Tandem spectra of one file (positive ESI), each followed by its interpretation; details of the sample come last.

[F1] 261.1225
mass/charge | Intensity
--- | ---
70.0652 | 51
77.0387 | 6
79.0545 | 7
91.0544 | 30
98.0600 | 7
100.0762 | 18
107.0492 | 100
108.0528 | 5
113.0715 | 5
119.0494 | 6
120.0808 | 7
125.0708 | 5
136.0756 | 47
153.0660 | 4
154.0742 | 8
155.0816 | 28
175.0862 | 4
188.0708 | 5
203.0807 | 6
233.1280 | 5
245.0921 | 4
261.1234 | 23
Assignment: Level 3: C14H16N2O3 | [M+H]+ | cyclo(tyrosyl-prolyl) or isomer | O=C1NC(Cc2ccc(O)cc2)C(=O)N2CCCC12. (Carboxylic acids and derivatives). Elutes at 2.6 min.
Peak formulas, by exact mass: m/z 70.0652 C4H8N+ loss of C10H9NO3; m/z 77.0387 C6H5+ loss of C8H12N2O3; m/z 79.0545 C6H7+ loss of C8H10N2O3; m/z 91.0544 C7H7+ loss of C7H10N2O3; m/z 98.0600 C5H8NO+ loss of C9H9NO2; m/z 107.0492 C7H7O+ loss of C7H10N2O2; m/z 113.0715 C5H9N2O+ loss of C9H8O2; m/z 119.0494 C8H7O+ loss of C6H10N2O2; m/z 125.0708 C6H9N2O+ loss of C8H8O2; m/z 136.0756 C8H10NO+ loss of C6H7NO2; m/z 153.0660 C7H9N2O2+ loss of C7H8O; m/z 155.0816 C7H11N2O2+ loss of C7H6O; m/z 233.1280 C13H17N2O2+ loss of CO; m/z 261.1234 precursor

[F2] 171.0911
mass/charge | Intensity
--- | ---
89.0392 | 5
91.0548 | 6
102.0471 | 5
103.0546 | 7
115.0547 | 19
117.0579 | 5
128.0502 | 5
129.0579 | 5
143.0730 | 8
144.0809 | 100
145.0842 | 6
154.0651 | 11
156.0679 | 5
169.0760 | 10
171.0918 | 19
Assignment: Likely formula C11H10N2 ([M+H]+, ion C11H11N2+). (p = 0.95). Elutes at 2.6 min.
Peak formulas, by exact mass: m/z 89.0392 C7H5+ loss of C4H6N2; m/z 91.0548 C7H7+ loss of C4H4N2; m/z 103.0546 C8H7+ loss of C3H4N2; m/z 115.0547 C9H7+ loss of C2H4N2; m/z 128.0502 C9H6N+ loss of C2H5N; m/z 144.0809 C10H10N+ loss of HCN; m/z 154.0651 C11H8N+ loss of NH3; m/z 171.0918 precursor
Chance of each structure for C11H10N2 [M+H]+: 2,5-dihydro-1H-pyrido[4,3-b]indole, C1=Cc2[nH]c3ccccc3c2CN1: 6%; 3,9-dihydro-2H-pyrido[3,4-b]indole, C1=c2[nH]c3ccccc3c2=CCN1: 5%; something else: 89%

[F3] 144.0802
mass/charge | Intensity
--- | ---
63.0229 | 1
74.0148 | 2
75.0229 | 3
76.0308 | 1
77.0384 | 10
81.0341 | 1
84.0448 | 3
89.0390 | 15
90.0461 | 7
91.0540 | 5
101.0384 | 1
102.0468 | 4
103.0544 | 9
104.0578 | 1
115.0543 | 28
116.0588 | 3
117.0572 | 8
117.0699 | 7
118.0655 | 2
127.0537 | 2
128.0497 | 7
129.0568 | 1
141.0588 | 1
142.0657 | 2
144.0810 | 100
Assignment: Ion formula C10H10N+; adduct and structure open. (p = 1.00) Possibly an in-source product of F2. Elutes at 2.7 min.
Peak formulas, by exact mass: m/z 63.0229 C5H3+ loss of C5H7N; m/z 77.0384 C6H5+ loss of C4H5N; m/z 89.0390 C7H5+ loss of C3H5N; m/z 90.0461 C7H6+•; m/z 91.0540 C7H7+ loss of C3H3N; m/z 101.0384 C8H5+ loss of C2H5N; m/z 102.0468 C8H6+•; m/z 103.0544 C8H7+ loss of C2H3N; m/z 115.0543 C9H7+ loss of CH3N; m/z 117.0699 C9H9+ loss of HCN; m/z 118.0655 C8H8N+ loss of C2H2; m/z 127.0537 C10H7+ loss of NH3; m/z 128.0497 C9H6N+ loss of CH4; m/z 144.0810 precursor

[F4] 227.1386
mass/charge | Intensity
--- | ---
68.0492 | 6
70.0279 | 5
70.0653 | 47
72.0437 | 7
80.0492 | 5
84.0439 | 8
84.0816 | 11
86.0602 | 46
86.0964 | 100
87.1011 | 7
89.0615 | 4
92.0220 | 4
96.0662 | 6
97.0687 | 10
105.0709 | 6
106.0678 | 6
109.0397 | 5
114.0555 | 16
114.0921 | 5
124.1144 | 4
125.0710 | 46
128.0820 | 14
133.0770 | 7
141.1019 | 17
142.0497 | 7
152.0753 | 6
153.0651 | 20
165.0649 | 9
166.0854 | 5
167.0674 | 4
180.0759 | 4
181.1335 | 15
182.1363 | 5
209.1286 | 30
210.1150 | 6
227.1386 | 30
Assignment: Likely formula C11H18N2O3 ([M+H]+, ion C11H19N2O3+). Likely class: Carboxylic acids and derivatives. (p = 0.98). Elutes at 2.9 min.
Peak formulas, by exact mass: m/z 68.0492 C4H6N+ loss of C7H13NO3; m/z 70.0279 C3H4NO+ loss of C8H15NO2; m/z 70.0653 C4H8N+ loss of C7H11NO3; m/z 72.0437 C3H6NO+ loss of C8H13NO2; m/z 80.0492 C5H6N+ loss of C6H13NO3; m/z 84.0439 C4H6NO+ loss of C7H13NO2; m/z 84.0816 C5H10N+ loss of C6H9NO3; m/z 86.0602 C4H8NO+ loss of C7H11NO2; m/z 86.0964 C5H12N+ loss of C6H7NO3; m/z 105.0709 C8H9+ loss of C3H10N2O3; m/z 109.0397 C5H5N2O+ loss of C6H14O2; m/z 114.0555 C5H8NO2+ loss of C6H11NO; m/z 114.0921 C6H12NO+ loss of C5H7NO2; m/z 125.0710 C6H9N2O+ loss of C5H10O2; m/z 133.0770 C8H9N2+ loss of C3H10O3; m/z 141.1019 C7H13N2O+ loss of C4H6O2; m/z 142.0497 C6H8NO3+ loss of C5H11N; m/z 153.0651 C7H9N2O2+ loss of C4H10O; m/z 165.0649 C8H9N2O2+ loss of C3H10O; m/z 166.0854 C9H12NO2+ loss of C2H7NO; m/z 181.1335 C10H17N2O+ loss of CH2O2; m/z 209.1286 C11H17N2O2+ loss of H2O; m/z 227.1386 precursor
Chance of each structure for C11H18N2O3 [M+H]+: CC(C)CC1NC(=O)C2C(O)CCN2C1=O: 33%; CCC(C)C1NC(=O)C2C(O)CCN2C1=O: 10%; cyclo(2-Hydroxy-Pro-Leu), CC(C)CC1NC(=O)C2(O)CCCN2C1=O: 10%; CCC(C)C1NC(=O)C2CCC(O)N2C1=O: 5%; CC(C)CC1N=C(O)C2CCC(O)N2C1=O: 5%; something else: 37%

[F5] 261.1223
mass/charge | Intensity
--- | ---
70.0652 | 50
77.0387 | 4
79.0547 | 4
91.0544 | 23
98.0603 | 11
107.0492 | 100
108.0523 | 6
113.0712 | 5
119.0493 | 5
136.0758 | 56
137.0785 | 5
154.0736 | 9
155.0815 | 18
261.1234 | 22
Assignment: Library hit: cyclo(tyrosyl-prolyl); C14H16N2O3; [M+H]+; O=C1NC(Cc2ccc(O)cc2)C(=O)N2CCCC12. (Organic acids and derivatives > Carboxylic acids and derivatives). Elutes at 2.9 min.
Peak formulas, by exact mass: m/z 70.0652 C4H8N+ pyrrolinium (proline/pyrrolidine immonium); m/z 79.0547 C6H7+ loss of C8H10N2O3; m/z 91.0544 C7H7+ benzyl/tropylium; m/z 98.0603 C5H8NO+ loss of C9H9NO2; m/z 107.0492 C7H7O+ hydroxybenzyl; m/z 113.0712 C5H9N2O+ loss of C9H8O2; m/z 119.0493 C8H7O+ loss of C6H10N2O2; m/z 136.0758 C8H10NO+ tyrosine immonium; m/z 155.0815 C7H11N2O2+ from *C1NC(=O)C2CCCN2C1=O; m/z 261.1234 precursor

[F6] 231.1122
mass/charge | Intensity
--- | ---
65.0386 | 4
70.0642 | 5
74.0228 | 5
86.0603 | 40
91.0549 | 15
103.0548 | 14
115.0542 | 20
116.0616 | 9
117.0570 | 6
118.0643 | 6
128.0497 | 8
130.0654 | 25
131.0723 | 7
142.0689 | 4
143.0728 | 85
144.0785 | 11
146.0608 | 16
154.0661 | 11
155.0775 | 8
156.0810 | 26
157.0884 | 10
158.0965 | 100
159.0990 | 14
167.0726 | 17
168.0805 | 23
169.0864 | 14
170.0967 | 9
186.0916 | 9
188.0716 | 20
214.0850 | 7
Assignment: [M+H]+ of C13H14N2O2. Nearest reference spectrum Tetrahydroharman-3-carboxylic acid, CC1NC(C(=O)O)Cc2c1[nH]c1ccccc21; the fit is partial, so an isomer is as likely. Class: Alkaloids and derivatives / Harmala alkaloids. Elutes at 3.1 min.
Peak formulas, by exact mass: m/z 74.0228 C2H4NO2+ loss of C11H11N; m/z 91.0549 C7H7+ loss of C6H8N2O2; m/z 103.0548 C8H7+ loss of C5H8N2O2; m/z 115.0542 C9H7+ loss of C4H8N2O2; m/z 118.0643 C8H8N+ loss of C5H7NO2; m/z 128.0497 C9H6N+ loss of C4H9NO2; m/z 130.0654 C9H8N+ loss of C4H7NO2; m/z 143.0728 C10H9N+•; m/z 146.0608 C9H8NO+ loss of C4H7NO; m/z 154.0661 C11H8N+ loss of C2H7NO2; m/z 156.0810 C11H10N+ loss of C2H5NO2; m/z 158.0965 C11H12N+ loss of C2H3NO2; m/z 167.0726 C12H9N+•; m/z 168.0805 C12H10N+ loss of CH5NO2

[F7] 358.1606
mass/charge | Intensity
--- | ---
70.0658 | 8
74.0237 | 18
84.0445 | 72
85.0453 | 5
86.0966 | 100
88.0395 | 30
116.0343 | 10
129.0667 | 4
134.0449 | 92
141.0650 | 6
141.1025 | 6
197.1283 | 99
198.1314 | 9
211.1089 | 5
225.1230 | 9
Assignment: Likely formula C15H23N3O7 ([M+H]+, ion C15H24N3O7+). (p = 0.90). Elutes at 3.4 min.
Peak formulas, by exact mass: m/z 70.0658 C4H8N+; m/z 74.0237 C2H4NO2+; m/z 84.0445 C4H6NO+; m/z 86.0966 C5H12N+; m/z 88.0395 C3H6NO2+; m/z 116.0343 C4H6NO3+; m/z 129.0667 C5H9N2O2+; m/z 134.0449 C4H8NO4+; m/z 141.0650 C6H9N2O2+; m/z 141.1025 C7H13N2O+; m/z 197.1283 C10H17N2O2+ loss of C5H7NO5; m/z 211.1089 C10H15N2O3+ loss of C5H9NO4; m/z 225.1230 C11H17N2O3+ loss of C4H7NO4
Chance of each structure: CC(C)CC(NC(=O)C1CCC(=O)N1)C(=O)NC(CC(=O)O)C(=O)O as [M+H]+ (in silico): 16%; Glu-Leu-Asp, CC(C)CC(NC(=O)C(N)CCC(=O)O)C(=O)NC(CC(=O)O)C(=O)O as [M+H-H2O]+: 4%; something else: 80%

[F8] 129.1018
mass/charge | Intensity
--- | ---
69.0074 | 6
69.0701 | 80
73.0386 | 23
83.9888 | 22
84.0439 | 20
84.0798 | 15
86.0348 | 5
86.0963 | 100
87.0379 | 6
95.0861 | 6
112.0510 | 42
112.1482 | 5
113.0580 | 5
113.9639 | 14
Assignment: Ion formula C6H13N2O+; adduct and structure open. (p = 0.98). Elutes at 3.5 min.
Peak formulas, by exact mass: m/z 69.0701 C5H9+ loss of CH4N2O; m/z 73.0386 C2H5N2O+ loss of C4H8; m/z 84.0439 C4H6NO+ loss of C2H7N; m/z 84.0798 C5H10N+ loss of CH3NO; m/z 86.0963 C5H12N+ loss of HNCO
Chance of each structure for C6H12N2O [M+H]+: 5-isocyanatopentan-1-amine, NCCCCCN=C=O: 13%; 4-ethyl-5-methylimidazolidin-2-one, CCC1NC(=O)NC1C: 5%; piperidine-1-carboxamide, NC(=O)N1CCCCC1: 3%; something else: 79%

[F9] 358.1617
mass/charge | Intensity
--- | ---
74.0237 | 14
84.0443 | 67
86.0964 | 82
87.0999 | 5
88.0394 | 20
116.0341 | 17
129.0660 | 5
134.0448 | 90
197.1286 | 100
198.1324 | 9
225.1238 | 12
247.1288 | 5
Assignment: Likely formula C15H23N3O7 ([M+H]+, ion C15H24N3O7+). (p = 0.92). Elutes at 3.9 min.
Peak formulas, by exact mass: m/z 74.0237 C2H4NO2+; m/z 84.0443 C4H6NO+; m/z 86.0964 C5H12N+; m/z 88.0394 C3H6NO2+; m/z 116.0341 C4H6NO3+; m/z 129.0660 C5H9N2O2+; m/z 134.0448 C4H8NO4+; m/z 197.1286 C10H17N2O2+ loss of C5H7NO5; m/z 225.1238 C11H17N2O3+ loss of C4H7NO4; m/z 247.1288 C10H19N2O5+ loss of C5H5NO2
Chance of each structure: CC(C)CC(NC(=O)C1CCC(=O)N1)C(=O)NC(CC(=O)O)C(=O)O as [M+H]+ (in silico): 16%; Glu-Leu-Asp, CC(C)CC(NC(=O)C(N)CCC(=O)O)C(=O)NC(CC(=O)O)C(=O)O as [M+H-H2O]+: 4%; something else: 80%

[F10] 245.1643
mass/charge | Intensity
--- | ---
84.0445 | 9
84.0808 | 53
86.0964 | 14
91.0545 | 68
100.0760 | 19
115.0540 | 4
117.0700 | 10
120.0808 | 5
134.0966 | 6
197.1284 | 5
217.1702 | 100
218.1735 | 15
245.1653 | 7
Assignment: Likely formula C15H20N2O ([M+H]+, ion C15H21N2O+). Likely class: Carboxylic acids and derivatives. (p = 0.95). Elutes at 3.9 min.
Peak formulas, by exact mass: m/z 84.0445 C4H6NO+ loss of C11H15N; m/z 84.0808 C5H10N+ loss of C10H11NO; m/z 86.0964 C5H12N+ loss of C10H9NO; m/z 91.0545 C7H7+ loss of C8H14N2O; m/z 100.0760 C5H10NO+ loss of C10H11N; m/z 115.0540 C9H7+ loss of C6H14N2O; m/z 117.0700 C9H9+ loss of C6H12N2O; m/z 120.0808 C8H10N+ loss of C7H11NO; m/z 134.0966 C9H12N+ loss of C6H9NO; m/z 217.1702 C14H21N2+ loss of CO; m/z 245.1653 precursor
Chance of each structure for C15H20N2O [M+H]+: Verruculotoxin, OC1=NC(Cc2ccccc2)CN2CCCCC12: 35%; something else: 65%

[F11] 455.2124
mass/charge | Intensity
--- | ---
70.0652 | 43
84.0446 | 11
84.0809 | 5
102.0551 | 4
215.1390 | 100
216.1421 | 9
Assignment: Likely formula C20H30N4O8 ([M+H]+, ion C20H31N4O8+). (p = 0.94). Elutes at 3.9 min.
Peak formulas, by exact mass: m/z 70.0652 C4H8N+; m/z 84.0446 C4H6NO+; m/z 84.0809 C5H10N+; m/z 102.0551 C4H8NO2+; m/z 215.1390 C10H19N2O3+
Chance of each structure for C20H30N4O8 [M+H]+: CC(C)C(NC(=O)C1CCCN1C(=O)C(CCC(=O)O)NC(=O)C1CCC(=O)N1)C(=O)O (in silico): 20%; something else: 80%

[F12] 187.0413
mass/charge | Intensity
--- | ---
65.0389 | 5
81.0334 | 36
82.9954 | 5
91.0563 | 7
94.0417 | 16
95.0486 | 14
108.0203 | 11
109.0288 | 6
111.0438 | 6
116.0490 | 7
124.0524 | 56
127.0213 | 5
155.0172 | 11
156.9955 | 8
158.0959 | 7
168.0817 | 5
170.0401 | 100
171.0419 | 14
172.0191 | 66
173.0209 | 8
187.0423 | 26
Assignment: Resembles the [M+H]+ spectrum of Tolmesoxide (COc1cc(C)c([S+](C)[O-])cc1OC, m/z 215.0736); the precursor differs by -C2H4. So [M+H]+ of C8H10O3S. The formula is firmer than the structure. Elutes at 4.1 min.
Peak formulas, by exact mass: m/z 81.0334 C5H5O+ loss of C3H6O2S; m/z 82.9954 C4H3S+ loss of C4H8O3; m/z 109.0288 C6H5O2+ loss of C2H6OS; m/z 111.0438 C6H7O2+ loss of C2H4OS; m/z 124.0524 C7H8O2+•; m/z 127.0213 C6H7OS+ loss of C2H4O2; m/z 155.0172 C7H7O2S+ loss of CH4O; m/z 156.9955 C6H5O3S+ loss of C2H6; m/z 170.0401 C8H10O2S+•; m/z 172.0191 C7H8O3S+•; m/z 187.0423 precursor

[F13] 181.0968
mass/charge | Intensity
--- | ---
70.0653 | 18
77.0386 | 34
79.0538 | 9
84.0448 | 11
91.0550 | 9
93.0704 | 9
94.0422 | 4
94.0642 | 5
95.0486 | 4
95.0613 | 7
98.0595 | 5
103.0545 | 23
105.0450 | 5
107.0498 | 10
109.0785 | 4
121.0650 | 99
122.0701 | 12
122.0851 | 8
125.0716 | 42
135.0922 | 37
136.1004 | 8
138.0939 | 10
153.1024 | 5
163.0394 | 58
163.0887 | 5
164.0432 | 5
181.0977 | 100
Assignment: Ion formula C9H13N2O2+; adduct and structure open. May be an in-source fragment. (p = 0.95). Elutes at 4.2 min.
Peak formulas, by exact mass: m/z 70.0653 C4H8N+ loss of C5H5NO2; m/z 77.0386 C6H5+ loss of C3H8N2O2; m/z 79.0538 C6H7+ loss of C3H6N2O2; m/z 84.0448 C4H6NO+ loss of C5H7NO; m/z 91.0550 C7H7+ loss of C2H6N2O2; m/z 93.0704 C7H9+ loss of C2H4N2O2; m/z 94.0642 C6H8N+ loss of C3H5NO2; m/z 95.0486 C6H7O+ loss of C3H6N2O; m/z 95.0613 C5H7N2+ loss of C4H6O2; m/z 98.0595 C5H8NO+ loss of C4H5NO; m/z 103.0545 C8H7+ loss of CH6N2O2; m/z 105.0450 C6H5N2+ loss of C3H8O2; m/z 107.0498 C7H7O+ loss of C2H6N2O; m/z 121.0650 C8H9O+ loss of CH4N2O; m/z 125.0716 C6H9N2O+ loss of C3H4O; m/z 135.0922 C8H11N2+ loss of CH2O2; m/z 153.1024 C8H13N2O+ loss of CO; m/z 181.0977 precursor

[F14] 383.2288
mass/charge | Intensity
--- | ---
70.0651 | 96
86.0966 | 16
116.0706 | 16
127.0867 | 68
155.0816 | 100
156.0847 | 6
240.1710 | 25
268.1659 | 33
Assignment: Likely formula C18H30N4O5 ([M+H]+, ion C18H31N4O5+). Likely class: Polypeptides. (p = 0.99). Elutes at 4.2 min.
Peak formulas, by exact mass: m/z 70.0651 C4H8N+; m/z 86.0966 C5H12N+; m/z 116.0706 C5H10NO2+; m/z 127.0867 C6H11N2O+; m/z 155.0816 C7H11N2O2+; m/z 240.1710 C12H22N3O2+ loss of C6H9NO3; m/z 268.1659 C13H22N3O3+ loss of C5H9NO2
Chance of each structure for C18H30N4O5 [M+H]+: CCC(C)C(NC(=O)C1CCCN1C(=O)CN)C(=O)N1CCCC1C(=O)O: 21%; CC(C)CC(NC(=O)C1CCCN1C(=O)CN)C(=O)N1CCCC1C(=O)O (in silico): 8%; something else: 71%

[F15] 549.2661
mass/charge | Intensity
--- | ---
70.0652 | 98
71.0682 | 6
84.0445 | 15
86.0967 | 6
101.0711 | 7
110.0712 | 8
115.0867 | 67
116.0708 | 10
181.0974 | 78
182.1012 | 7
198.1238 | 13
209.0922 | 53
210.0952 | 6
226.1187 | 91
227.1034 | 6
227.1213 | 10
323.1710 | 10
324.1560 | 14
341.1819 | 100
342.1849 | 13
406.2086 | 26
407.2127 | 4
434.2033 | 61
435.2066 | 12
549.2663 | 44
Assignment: Likely formula C25H36N6O8 ([M+H]+, ion C25H37N6O8+). Likely class: Polypeptides. (p = 0.96). Elutes at 4.3 min.
Peak formulas, by exact mass: m/z 70.0652 C4H8N+; m/z 84.0445 C4H6NO+; m/z 86.0967 C5H12N+; m/z 101.0711 C4H9N2O+; m/z 110.0712 C5H8N3+; m/z 115.0867 C5H11N2O+; m/z 116.0708 C5H10NO2+; m/z 181.0974 C9H13N2O2+; m/z 198.1238 C9H16N3O2+; m/z 209.0922 C10H13N2O3+; m/z 226.1187 C10H16N3O3+; m/z 324.1560 C15H22N3O5+; m/z 341.1819 C15H25N4O5+; m/z 406.2086 C19H28N5O5+ loss of C6H9NO3; m/z 434.2033 C20H28N5O6+ loss of C5H9NO2; m/z 549.2663 precursor
Chance of each structure for C25H36N6O8 [M+H]+: NC(=O)CCC(NC(=O)C1CCCN1C(=O)C1CCCN1C(=O)C1CCC(=O)N1)C(=O)N1CCCC1C(=O)O (in silico): 22%; something else: 78%

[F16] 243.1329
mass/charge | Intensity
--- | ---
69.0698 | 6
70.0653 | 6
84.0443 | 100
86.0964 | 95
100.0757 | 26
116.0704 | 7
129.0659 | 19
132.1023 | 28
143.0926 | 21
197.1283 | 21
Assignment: Level 3: related to the [M+H]+ ion of Pyroglutamylvaline, CC(C)C(NC(=O)C1CCC(=O)N1)C(=O)O, with +CH2 (+14.0157 Da). Ion C11H19N2O4+, neutral C11H18N2O4. The link is tentative. Elutes at 4.4 min.
Peak formulas, by exact mass: m/z 69.0698 C5H9+ loss of C6H10N2O4; m/z 70.0653 C4H8N+ loss of C7H11NO4; m/z 84.0443 C4H6NO+ loss of C7H13NO3; m/z 86.0964 C5H12N+ loss of C6H7NO4; m/z 100.0757 C5H10NO+ loss of C6H9NO3; m/z 116.0704 C5H10NO2+ loss of C6H9NO2; m/z 129.0659 C5H9N2O2+ loss of C6H10O2; m/z 132.1023 C6H14NO2+ loss of C5H5NO2; m/z 197.1283 C10H17N2O2+ loss of CH2O2

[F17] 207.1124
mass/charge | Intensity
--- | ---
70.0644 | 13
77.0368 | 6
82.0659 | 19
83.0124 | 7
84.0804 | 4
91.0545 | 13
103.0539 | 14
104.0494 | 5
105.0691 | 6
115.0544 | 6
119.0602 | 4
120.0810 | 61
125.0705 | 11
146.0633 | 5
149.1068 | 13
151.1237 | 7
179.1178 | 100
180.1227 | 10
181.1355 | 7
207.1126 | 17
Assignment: Likely formula C11H14N2O2 ([M+H]+, ion C11H15N2O2+). (p = 0.84). Elutes at 4.5 min.
Peak formulas, by exact mass: m/z 70.0644 C4H8N+ loss of C7H7NO2; m/z 82.0659 C5H8N+ loss of C6H7NO2; m/z 83.0124 C4H3O2+ loss of C7H12N2; m/z 84.0804 C5H10N+ loss of C6H5NO2; m/z 91.0545 C7H7+ loss of C4H8N2O2; m/z 103.0539 C8H7+ loss of C3H8N2O2; m/z 104.0494 C7H6N+ loss of C4H9NO2; m/z 105.0691 C8H9+ loss of C3H6N2O2; m/z 115.0544 C9H7+ loss of C2H8N2O2; m/z 119.0602 C7H7N2+ loss of C4H8O2; m/z 120.0810 C8H10N+ loss of C3H5NO2; m/z 125.0705 C6H9N2O+ loss of C5H6O; m/z 149.1068 C9H13N2+ loss of C2H2O2; m/z 151.1237 C9H15N2+ loss of C2O2; m/z 179.1178 C10H15N2O+ loss of CO; m/z 207.1126 precursor

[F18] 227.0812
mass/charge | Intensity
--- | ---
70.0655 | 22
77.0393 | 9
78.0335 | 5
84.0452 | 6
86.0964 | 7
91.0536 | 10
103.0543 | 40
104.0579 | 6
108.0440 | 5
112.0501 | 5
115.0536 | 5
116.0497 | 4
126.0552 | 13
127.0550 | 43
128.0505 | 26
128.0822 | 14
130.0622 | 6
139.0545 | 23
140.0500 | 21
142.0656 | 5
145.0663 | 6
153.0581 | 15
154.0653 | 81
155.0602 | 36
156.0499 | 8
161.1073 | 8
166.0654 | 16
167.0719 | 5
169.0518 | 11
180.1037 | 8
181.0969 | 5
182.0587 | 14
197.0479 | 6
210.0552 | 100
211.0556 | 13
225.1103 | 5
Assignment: Likely formula C13H10N2O2 ([M+H]+, ion C13H11N2O2+). (p = 0.95). Elutes at 4.6 min.
Peak formulas, by exact mass: m/z 77.0393 C6H5+ loss of C7H6N2O2; m/z 78.0335 C5H4N+ loss of C8H7NO2; m/z 84.0452 C4H6NO+ loss of C9H5NO; m/z 91.0536 C7H7+ loss of C6H4N2O2; m/z 103.0543 C8H7+ loss of C5H4N2O2; m/z 108.0440 C6H6NO+ loss of C7H5NO; m/z 115.0536 C9H7+ loss of C4H4N2O2; m/z 116.0497 C8H6N+ loss of C5H5NO2; m/z 127.0550 C10H7+ loss of C3H4N2O2; m/z 128.0505 C9H6N+ loss of C4H5NO2; m/z 139.0545 C11H7+ loss of C2H4N2O2; m/z 140.0500 C10H6N+ loss of C3H5NO2; m/z 142.0656 C10H8N+ loss of C3H3NO2; m/z 153.0581 C11H7N+•; m/z 154.0653 C11H8N+ loss of C2H3NO2; m/z 155.0602 C10H7N2+ loss of C3H4O2; m/z 166.0654 C12H8N+ loss of CH3NO2; m/z 169.0518 C11H7NO+•; m/z 210.0552 C13H8NO2+ loss of NH3

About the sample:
Sample origin: Penicillium citrinum
Acquired on: impact II
Preparation in this study: Fungal extracts analyzed on a Bruker Impact II QTOF mass spectrometer.
Material: fungal extract
Study: Set of Amazonian fungal strains part 3
